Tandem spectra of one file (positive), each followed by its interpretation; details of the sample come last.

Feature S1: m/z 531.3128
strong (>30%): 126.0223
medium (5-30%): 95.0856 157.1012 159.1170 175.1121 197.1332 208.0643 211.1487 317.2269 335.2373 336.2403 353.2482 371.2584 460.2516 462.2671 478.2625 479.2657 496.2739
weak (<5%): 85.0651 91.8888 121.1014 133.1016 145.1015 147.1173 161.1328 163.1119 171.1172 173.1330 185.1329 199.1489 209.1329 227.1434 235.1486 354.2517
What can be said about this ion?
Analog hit: taurohyocholic acid | CC(CCC(=O)NCCS(=O)(=O)O)C1CCC2C3C(O)C(O)C4CC(O)CCC4(C)C3CCC12C | [M+NH4]+ | delta -2.0157 | -H2. 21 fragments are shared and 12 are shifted. Ion C26H47N2O7S+, neutral C26H43NO7S. The scaffold is a hypothesis. Retention 3.2 min.
Fragment ions: 85.0651: C5H9O+ | 95.0856: C7H11+ | 121.1014: C9H13+ | 126.0223: C2H8NO3S+ | 133.1016: C10H13+ | 145.1015: C11H13+ | 147.1173: C11H15+ | 157.1012: C12H13+ | 159.1170: C12H15+ | 161.1328: C12H17+ | 163.1119: C11H15O+ | 171.1172: C13H15+ | 173.1330: C13H17+ | 175.1121: C12H15O+ | 185.1329: C14H17+ | 197.1332: C15H17+ | 199.1489: C15H19+ | 208.0643: C7H14NO4S+ | 211.1487: C16H19+ | 227.1434: C16H19O+

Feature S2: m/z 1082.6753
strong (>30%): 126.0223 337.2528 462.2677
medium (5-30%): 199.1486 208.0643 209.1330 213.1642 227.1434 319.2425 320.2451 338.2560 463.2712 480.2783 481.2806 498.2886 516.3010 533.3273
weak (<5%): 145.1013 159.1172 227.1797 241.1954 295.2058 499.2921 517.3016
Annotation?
No confident match or formula. Retention 3.6 min.

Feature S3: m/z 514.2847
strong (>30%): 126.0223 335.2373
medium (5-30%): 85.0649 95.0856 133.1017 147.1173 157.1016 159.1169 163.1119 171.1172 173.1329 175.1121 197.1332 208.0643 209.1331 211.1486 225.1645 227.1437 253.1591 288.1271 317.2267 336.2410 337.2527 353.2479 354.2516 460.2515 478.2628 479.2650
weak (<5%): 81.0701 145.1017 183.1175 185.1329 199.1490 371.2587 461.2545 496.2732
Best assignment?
Ion formula C26H44NO7S+; adduct and structure open. Class: Steroids and steroid derivatives. Retention 3.2 min.
Fragment ions: 81.0701: C6H9+ | 85.0649: C5H9O+ | 95.0856: C7H11+ | 126.0223: C2H8NO3S+ | 133.1017: C10H13+ | 145.1017: C11H13+ | 147.1173: C11H15+ | 157.1016: C12H13+ | 159.1169: C12H15+ | 163.1119: C11H15O+ | 171.1172: C13H15+ | 173.1329: C13H17+ | 175.1121: C12H15O+ | 183.1175: C14H15+ | 185.1329: C14H17+ | 197.1332: C15H17+ | 199.1490: C15H19+ | 208.0643: C7H14NO4S+ | 209.1331: C16H17+ | 211.1486: C16H19+ | 225.1645: C17H21+ | 227.1437: C16H19O+ | 253.1591: C18H21O+ | 288.1271: C13H22NO4S+ | 317.2267: C24H29+ | 335.2373: C24H31O+ | 337.2527: C24H33O+ | 353.2479: C24H33O2+ | 371.2587: C24H35O3+ | 460.2515: C26H38NO4S+ | 478.2628: C26H40NO5S+ | 496.2732: C26H42NO6S+

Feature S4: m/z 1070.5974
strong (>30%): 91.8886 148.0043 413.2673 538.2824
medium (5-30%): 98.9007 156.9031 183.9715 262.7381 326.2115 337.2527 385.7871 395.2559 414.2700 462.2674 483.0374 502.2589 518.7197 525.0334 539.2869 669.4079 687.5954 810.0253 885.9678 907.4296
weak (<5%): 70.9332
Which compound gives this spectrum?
Ion formula C52H93N3NaO14S2+; adduct and structure open. This ion alone may not settle the call. Retention 3.6 min.
Fragment ions: 148.0043: C2H7NNaO3S+

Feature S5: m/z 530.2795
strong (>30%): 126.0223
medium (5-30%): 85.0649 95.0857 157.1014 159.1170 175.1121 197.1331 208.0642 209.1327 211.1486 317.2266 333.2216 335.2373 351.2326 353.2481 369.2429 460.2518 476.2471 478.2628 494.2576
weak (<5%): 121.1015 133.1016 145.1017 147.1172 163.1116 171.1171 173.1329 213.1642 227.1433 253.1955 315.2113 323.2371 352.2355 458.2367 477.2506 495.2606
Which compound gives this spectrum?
Ion formula probably C26H44NO8S+. Class: Steroids and steroid derivatives. Retention 3.2 min.
Fragment ions: 85.0649: C5H9O+ | 95.0857: C7H11+ | 126.0223: C2H8NO3S+ | 133.1016: C10H13+ | 145.1017: C11H13+ | 147.1172: C11H15+ | 157.1014: C12H13+ | 159.1170: C12H15+ | 171.1171: C13H15+ | 173.1329: C13H17+ | 175.1121: C12H15O+ | 197.1331: C15H17+ | 208.0642: C7H14NO4S+ | 209.1327: C16H17+ | 211.1486: C16H19+ | 213.1642: C16H21+ | 315.2113: C24H27+ | 317.2266: C24H29+ | 323.2371: C23H31O+ | 333.2216: C24H29O+ | 335.2373: C24H31O+ | 351.2326: C24H31O2+ | 353.2481: C24H33O2+ | 369.2429: C24H33O3+ | 458.2367: C26H36NO4S+ | 476.2471: C26H38NO5S+ | 494.2576: C26H40NO6S+

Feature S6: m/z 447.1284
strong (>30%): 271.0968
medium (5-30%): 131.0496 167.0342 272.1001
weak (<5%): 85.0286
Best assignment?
Likely formula C22H22O10 ([M+H]+, ion C22H23O10+). Class: Flavonoids. Retention 3.7 min.
Fragment ions: 131.0496: C9H7O+ | 167.0342: C8H7O4+ | 271.0968: C16H15O4+

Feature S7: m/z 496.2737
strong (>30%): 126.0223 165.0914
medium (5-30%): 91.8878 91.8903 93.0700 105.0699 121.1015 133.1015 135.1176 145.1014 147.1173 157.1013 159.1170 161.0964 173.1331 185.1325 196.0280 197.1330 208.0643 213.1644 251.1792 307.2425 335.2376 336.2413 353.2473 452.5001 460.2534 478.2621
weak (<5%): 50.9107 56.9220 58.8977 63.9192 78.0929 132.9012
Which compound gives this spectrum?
Ion formula C26H42NO6S+; adduct and structure open. Class: Steroids and steroid derivatives. Retention 3.1 min.
Fragment ions: 93.0700: C7H9+ | 105.0699: C8H9+ | 121.1015: C9H13+ | 126.0223: C2H8NO3S+ | 133.1015: C10H13+ | 135.1176: C10H15+ | 145.1014: C11H13+ | 147.1173: C11H15+ | 157.1013: C12H13+ | 159.1170: C12H15+ | 161.0964: C11H13O+ | 165.0914: C10H13O2+ | 173.1331: C13H17+ | 185.1325: C14H17+ | 196.0280: C5H10NO5S+ | 197.1330: C15H17+ | 208.0643: C7H14NO4S+ | 213.1644: C16H21+ | 251.1792: C19H23+ | 307.2425: C23H31+ | 335.2376: C24H31O+ | 353.2473: C24H33O2+ | 460.2534: C26H38NO4S+ | 478.2621: C26H40NO5S+
Structure candidates for C26H41NO6S [M+H]+, most likely first: 0.06 CC(CCC(=O)NCCS(=O)(=O)O)C1CCC2C3CCC4CC(O)CCC4(C)C3=CC(=O)C12C (in silico) | 0.05 CC(CCC(=O)NCCS(=O)(=O)O)C1CCC2C3C(=O)C=C4CC(O)CCC4(C)C3CCC12C (in silico) | 0.03 CC(CCC(=O)NCCS(=O)(=O)O)C1CCC2C3CC=C4CC(O)CCC4(C=O)C3CCC12C (in silico) | 0.86 not listed

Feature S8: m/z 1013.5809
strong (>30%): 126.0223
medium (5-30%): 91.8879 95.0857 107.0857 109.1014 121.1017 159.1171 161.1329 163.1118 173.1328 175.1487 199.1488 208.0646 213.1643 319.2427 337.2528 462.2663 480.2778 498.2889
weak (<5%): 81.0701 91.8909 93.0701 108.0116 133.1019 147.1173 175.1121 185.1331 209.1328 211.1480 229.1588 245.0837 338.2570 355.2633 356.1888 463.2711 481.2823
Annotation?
Ion formula C52H89N2O13S2+; adduct and structure open. This ion alone may not settle the call. Retention 3.4 min.
Fragment ions: 81.0701: C6H9+ | 95.0857: C7H11+ | 107.0857: C8H11+ | 109.1014: C8H13+ | 121.1017: C9H13+ | 126.0223: C2H8NO3S+ | 133.1019: C10H13+ | 159.1171: C12H15+ | 161.1329: C12H17+ | 163.1118: C11H15O+ | 173.1328: C13H17+ | 175.1487: C13H19+ | 185.1331: C14H17+ | 199.1488: C15H19+ | 208.0646: C7H14NO4S+ | 211.1480: C16H19+ | 213.1643: C16H21+ | 355.2633: C24H35O2+ | 356.1888: C18H30NO4S+

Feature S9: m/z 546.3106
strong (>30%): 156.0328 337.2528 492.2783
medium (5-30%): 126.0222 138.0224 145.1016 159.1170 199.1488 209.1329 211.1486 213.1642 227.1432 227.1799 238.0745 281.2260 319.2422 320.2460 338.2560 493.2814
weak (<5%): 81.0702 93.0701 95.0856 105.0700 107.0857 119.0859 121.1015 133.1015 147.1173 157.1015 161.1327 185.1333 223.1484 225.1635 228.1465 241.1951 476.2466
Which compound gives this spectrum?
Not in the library, but it fragments like Cys-CA (CC(CCC(=O)NC(CS)C(=O)O)C1CCC2C3C(O)CC4CC(O)CCC4(C)C3CC(O)C12C) offset by +34.0055 = +H2O2. (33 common, 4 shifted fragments) Formula C27H47NO8S, [M+H]+. Probably two hydroxyls across a double bond; the site is not known. The formula is firmer than the structure. Retention 3.6 min.
Fragment ions: 95.0856: C7H11+ | 105.0700: C8H9+ | 107.0857: C8H11+ | 119.0859: C9H11+ | 121.1015: C9H13+ | 133.1015: C10H13+ | 145.1016: C11H13+ | 147.1173: C11H15+ | 156.0328: C3H10NO4S+ | 157.1015: C12H13+ | 159.1170: C12H15+ | 161.1327: C12H17+ | 185.1333: C14H17+ | 199.1488: C15H19+ | 209.1329: C16H17+ | 211.1486: C16H19+ | 213.1642: C16H21+ | 223.1484: C17H19+ | 225.1635: C17H21+ | 227.1432: C16H19O+ | 227.1799: C17H23+ | 238.0745: C8H16NO5S+ | 241.1951: C18H25+ | 319.2422: C24H31+ | 337.2528: C24H33O+ | 492.2783: C27H42NO5S+

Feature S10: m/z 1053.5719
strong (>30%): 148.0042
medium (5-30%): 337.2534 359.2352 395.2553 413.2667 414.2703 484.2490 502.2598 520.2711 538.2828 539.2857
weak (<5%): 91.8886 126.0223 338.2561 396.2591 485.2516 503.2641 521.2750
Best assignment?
Ion formula C52H90N2NaO14S2+; adduct and structure open. Class: Steroids and steroid derivatives. Retention 3.7 min.
Structure candidates for C26H45NO7S [2M+Na]+, most likely first: 0.30 Taurocholic acid, CC(CCC(=O)NCCS(=O)(=O)O)C1CCC2C3C(O)CC4CC(O)CCC4(C)C3CC(O)C12C | 0.06 taurohyocholic acid, CC(CCC(=O)NCCS(=O)(=O)O)C1CCC2C3C(O)C(O)C4CC(O)CCC4(C)C3CCC12C | 0.03 CC(CCC(=O)NCCS(=O)(=O)O)C1CCC2C3(O)CCC4CC(O)CCC4(C)C3CC(O)C12C | 0.61 not listed

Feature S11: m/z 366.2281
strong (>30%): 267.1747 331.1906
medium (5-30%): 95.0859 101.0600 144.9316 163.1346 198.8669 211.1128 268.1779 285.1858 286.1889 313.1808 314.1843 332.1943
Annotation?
Likely formula C20H28O5 ([M+NH4]+, ion C20H32NO5+). Class: Prenol lipids. Retention 3.4 min.
Fragment ions: 95.0859: C7H11+ | 101.0600: C5H9O2+ | 267.1747: C19H23O+ | 285.1858: C19H25O2+ | 313.1808: C20H25O3+ | 331.1906: C20H27O4+

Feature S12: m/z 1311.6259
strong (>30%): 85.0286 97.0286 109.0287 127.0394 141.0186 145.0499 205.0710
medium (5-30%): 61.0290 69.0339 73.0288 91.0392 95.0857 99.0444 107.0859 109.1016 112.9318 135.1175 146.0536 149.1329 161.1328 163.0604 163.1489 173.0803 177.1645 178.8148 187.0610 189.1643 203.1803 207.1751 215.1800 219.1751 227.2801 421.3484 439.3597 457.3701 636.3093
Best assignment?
Ion formula C61H99O30+; adduct and structure open. Retention 3.2 min.
Fragment ions: 61.0290: C2H5O2+ | 69.0339: C4H5O+ | 73.0288: C3H5O2+ | 85.0286: C4H5O2+ | 91.0392: C3H7O3+ | 95.0857: C7H11+ | 97.0286: C5H5O2+ | 99.0444: C5H7O2+ | 107.0859: C8H11+ | 109.0287: C6H5O2+ | 109.1016: C8H13+ | 127.0394: C6H7O3+ | 135.1175: C10H15+ | 141.0186: C6H5O4+ | 145.0499: C6H9O4+ | 149.1329: C11H17+ | 161.1328: C12H17+ | 163.0604: C6H11O5+ | 163.1489: C12H19+ | 173.0803: C8H13O4+ | 177.1645: C13H21+ | 187.0610: C8H11O5+ | 189.1643: C14H21+ | 203.1803: C15H23+ | 205.0710: C8H13O6+ | 207.1751: C14H23O+ | 215.1800: C16H23+ | 219.1751: C15H23O+ | 421.3484: C30H45O+ | 439.3597: C30H47O2+ | 457.3701: C30H49O3+

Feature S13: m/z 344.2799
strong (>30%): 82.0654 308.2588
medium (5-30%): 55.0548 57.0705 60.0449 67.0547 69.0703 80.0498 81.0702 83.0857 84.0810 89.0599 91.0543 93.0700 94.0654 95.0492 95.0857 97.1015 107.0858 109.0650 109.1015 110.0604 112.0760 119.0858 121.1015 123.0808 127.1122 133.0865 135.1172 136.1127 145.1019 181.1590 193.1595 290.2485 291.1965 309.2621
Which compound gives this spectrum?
Ion formula C19H38NO4+; adduct and structure open. Retention 3.4 min.
Fragment ions: 55.0548: C4H7+ | 57.0705: C4H9+ | 60.0449: C2H6NO+ | 67.0547: C5H7+ | 69.0703: C5H9+ | 80.0498: C5H6N+ | 81.0702: C6H9+ | 82.0654: C5H8N+ | 83.0857: C6H11+ | 84.0810: C5H10N+ | 91.0543: C7H7+ | 93.0700: C7H9+ | 94.0654: C6H8N+ | 95.0492: C6H7O+ | 95.0857: C7H11+ | 97.1015: C7H13+ | 107.0858: C8H11+ | 109.0650: C7H9O+ | 109.1015: C8H13+ | 110.0604: C6H8NO+ | 112.0760: C6H10NO+ | 119.0858: C9H11+ | 121.1015: C9H13+ | 123.0808: C8H11O+ | 127.1122: C8H15O+ | 135.1172: C10H15+ | 136.1127: C9H14N+ | 145.1019: C11H13+ | 181.1590: C12H21O+ | 290.2485: C19H32NO+ | 308.2588: C19H34NO2+

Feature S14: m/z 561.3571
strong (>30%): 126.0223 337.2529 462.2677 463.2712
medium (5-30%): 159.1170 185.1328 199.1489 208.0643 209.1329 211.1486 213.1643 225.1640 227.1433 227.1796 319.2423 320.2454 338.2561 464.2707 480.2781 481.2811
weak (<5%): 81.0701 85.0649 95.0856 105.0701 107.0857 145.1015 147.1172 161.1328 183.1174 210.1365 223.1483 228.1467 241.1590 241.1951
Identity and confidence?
Likely formula C28H49NO7S ([M+NH4]+, ion C28H53N2O7S+). Retention 3.6 min.
Fragment ions: 81.0701: C6H9+ | 107.0857: C8H11+ | 126.0223: C2H8NO3S+ | 147.1172: C11H15+ | 159.1170: C12H15+ | 185.1328: C14H17+ | 199.1489: C15H19+ | 208.0643: C7H14NO4S+ | 211.1486: C16H19+ | 213.1643: C16H21+ | 225.1640: C17H21+ | 227.1433: C16H19O+ | 227.1796: C17H23+ | 241.1951: C18H25+ | 319.2423: C16H35N2O2S+ | 337.2529: C16H37N2O3S+ | 462.2677: C26H40NO4S+ | 480.2781: C26H42NO5S+

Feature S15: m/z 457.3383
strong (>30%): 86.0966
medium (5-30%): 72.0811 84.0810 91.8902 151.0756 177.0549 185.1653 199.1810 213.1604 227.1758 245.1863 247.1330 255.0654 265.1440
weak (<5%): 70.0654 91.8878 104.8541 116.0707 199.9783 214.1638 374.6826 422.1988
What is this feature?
Likely formula C23H44N4O5 ([M+H]+, ion C23H45N4O5+). Retention 3.1 min.
Fragment ions: 72.0811: C4H10N+ | 84.0810: C5H10N+ | 86.0966: C5H12N+ | 116.0707: C5H10NO2+ | 151.0756: C9H11O2+ | 177.0549: C10H9O3+ | 185.1653: C10H21N2O+ | 199.1810: C11H23N2O+ | 213.1604: C11H21N2O2+ | 227.1758: C12H23N2O2+ | 245.1863: C12H25N2O3+ | 247.1330: C15H19O3+

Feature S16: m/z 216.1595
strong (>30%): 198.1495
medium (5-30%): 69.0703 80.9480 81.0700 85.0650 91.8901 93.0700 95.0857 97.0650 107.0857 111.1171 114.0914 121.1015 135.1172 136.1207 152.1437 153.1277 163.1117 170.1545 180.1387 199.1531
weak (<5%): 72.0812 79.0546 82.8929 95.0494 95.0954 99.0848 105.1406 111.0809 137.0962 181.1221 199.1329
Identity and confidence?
Level 3: related to the [M+H]+ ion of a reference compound, CCCC(C)CC(CN)CC(=O)O, with +CO (+27.9949 Da). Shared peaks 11, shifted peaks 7. That gives C11H21NO3 ([M+H]+). The scaffold is a hypothesis. Retention 3.2 min.
Fragment ions: 69.0703: C5H9+ | 79.0546: C6H7+ | 81.0700: C6H9+ | 85.0650: C5H9O+ | 93.0700: C7H9+ | 95.0494: C6H7O+ | 95.0857: C7H11+ | 97.0650: C6H9O+ | 107.0857: C8H11+ | 111.0809: C7H11O+ | 111.1171: C8H15+ | 135.1172: C10H15+ | 137.0962: C9H13O+ | 152.1437: C10H18N+ | 153.1277: C10H17O+ | 163.1117: C11H15O+ | 170.1545: C10H20NO+ | 180.1387: C11H18NO+ | 181.1221: C11H17O2+ | 198.1495: C11H20NO2+ | 199.1329: C11H19O3+

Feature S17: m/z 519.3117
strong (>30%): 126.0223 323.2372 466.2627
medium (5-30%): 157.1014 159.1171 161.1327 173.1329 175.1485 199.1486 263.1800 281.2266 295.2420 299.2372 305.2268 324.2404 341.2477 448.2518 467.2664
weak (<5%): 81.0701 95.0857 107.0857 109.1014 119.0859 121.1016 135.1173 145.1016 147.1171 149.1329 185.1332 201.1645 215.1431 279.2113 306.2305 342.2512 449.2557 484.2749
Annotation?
Likely formula C25H43NO7S ([M+NH4]+, ion C25H47N2O7S+). Class: Steroids and steroid derivatives. Retention 3.1 min.
Fragment ions: 95.0857: C7H11+ | 109.1014: C8H13+ | 126.0223: C2H8NO3S+ | 147.1171: C11H15+ | 157.1014: C12H13+ | 159.1171: C12H15+ | 161.1327: C12H17+ | 173.1329: C13H17+ | 175.1485: C13H19+ | 199.1486: C15H19+ | 281.2266: C21H29+ | 295.2420: C22H31+ | 341.2477: C23H33O2+ | 448.2518: C25H38NO4S+ | 466.2627: C25H40NO5S+
Structure candidates for C25H43NO7S [M+NH4]+, most likely first: 0.16 CC(CC(=O)NCCS(=O)(=O)O)C1CCC2C3C(O)CC4CC(O)CCC4(C)C3CC(O)C12C | 0.12 CC(CC(=O)NCCS(=O)(=O)O)C1CCC2C3C(O)C(O)C4CC(O)CCC4(C)C3CCC12C (in silico) | 0.04 CC12CCC(O)CC1CC(O)C1C2CC(O)C2(C)C(CCCC(=O)NCCS(=O)(=O)O)CCC12 | 0.68 not listed

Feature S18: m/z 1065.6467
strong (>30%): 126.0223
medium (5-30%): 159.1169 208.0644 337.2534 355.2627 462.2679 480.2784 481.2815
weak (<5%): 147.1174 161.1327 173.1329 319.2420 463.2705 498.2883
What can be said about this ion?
Unassigned. Retention 3.3 min.

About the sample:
Species: Mus musculus
Mass spectrometer: Q Exactive
Preparation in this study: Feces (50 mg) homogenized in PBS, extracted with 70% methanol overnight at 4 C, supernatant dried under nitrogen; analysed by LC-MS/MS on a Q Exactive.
Treatment: mono-colonized with Bacteroides cellulosilyticus
Material: feces
Title: Mono-Colonized GF Reporter Mice
Keywords: Germ-free, Mouse
